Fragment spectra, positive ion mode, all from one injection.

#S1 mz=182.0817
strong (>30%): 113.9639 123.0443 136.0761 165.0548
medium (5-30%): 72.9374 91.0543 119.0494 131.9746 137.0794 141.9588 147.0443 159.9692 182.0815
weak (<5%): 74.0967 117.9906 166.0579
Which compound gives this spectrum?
Tyrosine, NC(Cc1ccc(O)cc1)C(=O)O; C9H11NO3, [M+H]+. No standard was run. Class: Carboxylic acids and derivatives. Eluted at 17 s.
Structure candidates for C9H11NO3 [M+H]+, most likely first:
Tyrosine, NC(Cc1ccc(O)cc1)C(=O)O, p=0.93
something else, p=0.07

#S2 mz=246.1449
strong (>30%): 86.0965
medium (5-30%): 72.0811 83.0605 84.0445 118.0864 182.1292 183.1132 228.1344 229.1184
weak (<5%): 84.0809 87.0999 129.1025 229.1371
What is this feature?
Ion C10H20N3O4+, likely [M+H]+ of C10H19N3O4; structure open. Class: Carboxylic acids and derivatives. Eluted at 20 s.

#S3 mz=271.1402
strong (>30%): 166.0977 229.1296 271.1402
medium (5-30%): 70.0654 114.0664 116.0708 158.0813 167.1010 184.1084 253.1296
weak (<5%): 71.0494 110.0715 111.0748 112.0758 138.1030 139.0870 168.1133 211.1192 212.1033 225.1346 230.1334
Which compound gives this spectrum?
Ion C11H19N4O4+, likely [M+H]+ of C11H18N4O4; structure open. Class: Carboxylic acids and derivatives. Eluted at 19 s.
Structure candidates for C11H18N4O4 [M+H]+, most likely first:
CC(=O)NC(CCCN=C1NC(=O)C(C)N1)C(=O)O (in silico), p=0.20
something else, p=0.80

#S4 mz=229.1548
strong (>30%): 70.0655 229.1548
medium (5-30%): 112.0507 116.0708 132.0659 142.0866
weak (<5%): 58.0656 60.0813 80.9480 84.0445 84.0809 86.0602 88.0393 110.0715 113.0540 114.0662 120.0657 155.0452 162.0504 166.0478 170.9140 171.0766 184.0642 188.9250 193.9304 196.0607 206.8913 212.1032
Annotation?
Composition C11H21N2O3+; not identified further. Eluted at 17 s.
Structure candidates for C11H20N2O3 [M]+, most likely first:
Tmap, CC(C(=O)N1CCCC1C(=O)[O-])[N+](C)(C)C, p=0.11
something else, p=0.89

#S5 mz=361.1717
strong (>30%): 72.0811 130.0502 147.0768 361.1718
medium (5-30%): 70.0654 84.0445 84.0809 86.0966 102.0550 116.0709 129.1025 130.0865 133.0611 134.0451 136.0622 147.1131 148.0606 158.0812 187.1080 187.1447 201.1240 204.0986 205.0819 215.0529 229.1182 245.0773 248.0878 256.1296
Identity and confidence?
Ion C14H25N4O7+, likely [M+H]+ of C14H24N4O7; structure open. Eluted at 19 s.

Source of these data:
Organism: Mus musculus
Acquired on: Q Exactive
Sample metadata: treatment: mono-colonized with Collinsella aerofaciens; material: feces
Project: Mono-Colonized GF Reporter Mice
